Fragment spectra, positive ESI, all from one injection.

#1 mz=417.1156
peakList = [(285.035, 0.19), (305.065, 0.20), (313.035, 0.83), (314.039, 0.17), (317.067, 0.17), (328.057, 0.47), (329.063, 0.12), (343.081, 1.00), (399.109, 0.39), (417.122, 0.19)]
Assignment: C21H21O9+; most likely C21H20O9 as [M+H]+. No structure assigned. Estimated probability 0.91. Eluted at 181 s.
Possible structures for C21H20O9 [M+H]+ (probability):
COc1c2c(c(O)c3c(=O)c4c(OC)c(O)ccc4oc13)C1CCC(O)C(C)(O2)O1 (in silico): 0.12
COc1c2c(c(O)c3c(=O)c4c(OC)c(O)ccc4oc13)C1CCCC(CO)(O2)O1 (in silico): 0.03
none of these: 0.85

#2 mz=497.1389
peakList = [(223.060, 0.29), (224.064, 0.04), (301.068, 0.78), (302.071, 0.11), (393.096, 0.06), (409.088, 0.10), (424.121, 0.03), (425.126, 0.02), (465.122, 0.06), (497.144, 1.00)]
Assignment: Best structure, with high confidence: COC(=O)c1cc(OC)cc(OC)c1C(=O)c1c(OC)cc2c(c1O)C1CCC(O)C(C)(O2)O1 (C24H26O10, [M+Na]+). Likely class: Benzene and substituted derivatives. Estimated probability 1.00. Eluted at 203 s.
Possible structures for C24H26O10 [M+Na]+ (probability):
COC(=O)c1cc(OC)cc(OC)c1C(=O)c1c(OC)cc2c(c1O)C1CCC(O)C(C)(O2)O1: 1.00
none of these: 0.00

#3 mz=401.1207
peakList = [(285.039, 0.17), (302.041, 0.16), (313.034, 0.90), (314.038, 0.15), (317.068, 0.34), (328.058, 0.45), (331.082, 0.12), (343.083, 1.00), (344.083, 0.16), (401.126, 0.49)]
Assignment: C21H21O8+; most likely C21H20O8 as [M+H]+. No structure assigned. Likely class: Benzopyrans. Estimated probability 0.94. Eluted at 195 s.
Possible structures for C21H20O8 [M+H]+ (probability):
COc1c2c(c(O)c3c(=O)c4c(OC)c(O)ccc4oc13)C1CCCC(C)(O2)O1: 0.27
COc1ccc(O)c2c(=O)c3c(O)c4c(c(OC)c3oc12)OC1(C)CCCC4O1 (in silico): 0.04
none of these: 0.69

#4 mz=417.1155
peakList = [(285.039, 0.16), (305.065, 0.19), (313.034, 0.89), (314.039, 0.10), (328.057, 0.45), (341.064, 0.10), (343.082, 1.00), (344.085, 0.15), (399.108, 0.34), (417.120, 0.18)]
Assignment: C21H21O9+; most likely C21H20O9 as [M+H]+. No structure assigned. Estimated probability 0.91. Eluted at 179 s.
Possible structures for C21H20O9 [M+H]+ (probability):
COc1c2c(c(O)c3c(=O)c4c(OC)c(O)ccc4oc13)C1CCC(O)C(C)(O2)O1 (in silico): 0.12
COc1c2c(c(O)c3c(=O)c4c(OC)c(O)ccc4oc13)C1CCCC(CO)(O2)O1 (in silico): 0.03
none of these: 0.85

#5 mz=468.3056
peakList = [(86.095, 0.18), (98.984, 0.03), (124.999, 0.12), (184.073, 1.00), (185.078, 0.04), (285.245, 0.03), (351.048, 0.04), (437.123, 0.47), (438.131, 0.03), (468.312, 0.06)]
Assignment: Ion formula C22H47NO7P+; adduct and structure open. Estimated probability 1.00. Eluted at 209 s.

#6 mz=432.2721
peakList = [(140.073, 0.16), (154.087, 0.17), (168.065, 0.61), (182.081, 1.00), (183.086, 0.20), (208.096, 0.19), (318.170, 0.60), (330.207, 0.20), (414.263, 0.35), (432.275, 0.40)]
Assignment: C25H38NO5+; most likely C25H37NO5 as [M+H]+. No structure assigned. Estimated probability 0.94. Eluted at 239 s.

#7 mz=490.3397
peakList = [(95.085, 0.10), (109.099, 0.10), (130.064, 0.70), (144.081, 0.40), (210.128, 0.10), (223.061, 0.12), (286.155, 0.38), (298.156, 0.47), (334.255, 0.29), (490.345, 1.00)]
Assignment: C31H44N3O2+; most likely C31H43N3O2 as [M+H]+. No structure assigned. Likely class: Indoles and derivatives. Estimated probability 0.94. Eluted at 197 s.
Possible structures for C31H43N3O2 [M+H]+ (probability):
CC(C)C1NC(=O)C2CC34CC5C6(C)CCCC(C)(C)C6CCC5(C)N(c5ccccc53)C4N2C1=O: 0.18
C=C1CCC2C(C)(C)CCCC2(C)C1CC12CC3C(=O)NC(C(C)C)=C(O)N3C1Nc1ccccc12: 0.06
none of these: 0.76

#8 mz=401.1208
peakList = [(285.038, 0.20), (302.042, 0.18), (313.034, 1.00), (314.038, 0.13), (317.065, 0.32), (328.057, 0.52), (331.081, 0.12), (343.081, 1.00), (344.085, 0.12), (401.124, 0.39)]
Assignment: C21H21O8+; most likely C21H20O8 as [M+H]+. No structure assigned. Likely class: Benzopyrans. Estimated probability 0.95. Eluted at 191 s.
Possible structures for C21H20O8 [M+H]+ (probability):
COc1c2c(c(O)c3c(=O)c4c(OC)c(O)ccc4oc13)C1CCCC(C)(O2)O1: 0.27
COc1ccc(O)c2c(=O)c3c(O)c4c(c(OC)c3oc12)OC1(C)CCCC4O1 (in silico): 0.04
none of these: 0.69

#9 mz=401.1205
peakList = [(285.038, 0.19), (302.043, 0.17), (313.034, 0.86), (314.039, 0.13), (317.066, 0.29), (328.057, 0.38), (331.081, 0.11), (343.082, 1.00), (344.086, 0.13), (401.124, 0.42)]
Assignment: C21H21O8+; most likely C21H20O8 as [M+H]+. No structure assigned. Estimated probability 0.94. Eluted at 193 s.
Possible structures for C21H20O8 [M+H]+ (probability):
COc1c2c(c(O)c3c(=O)c4c(OC)c(O)ccc4oc13)C1CCCC(C)(O2)O1: 0.27
COc1ccc(O)c2c(=O)c3c(O)c4c(c(OC)c3oc12)OC1(C)CCCC4O1 (in silico): 0.04
none of these: 0.69

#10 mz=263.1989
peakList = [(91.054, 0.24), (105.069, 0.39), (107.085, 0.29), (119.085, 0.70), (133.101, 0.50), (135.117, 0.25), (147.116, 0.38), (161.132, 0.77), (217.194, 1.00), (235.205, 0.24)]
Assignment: Ion formula C17H27O2+; adduct and structure open. Estimated probability 1.00. Eluted at 215 s.

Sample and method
Mass spectrometer: Maxis II HD Bruker q-TOF
Preparation in this study: Pooled natural product standards from 96-well plates; single LC method for both polarities; Maxis II HD Bruker q-TOF, positive ESI, data-dependent MS/MS.
Run type: standard
Data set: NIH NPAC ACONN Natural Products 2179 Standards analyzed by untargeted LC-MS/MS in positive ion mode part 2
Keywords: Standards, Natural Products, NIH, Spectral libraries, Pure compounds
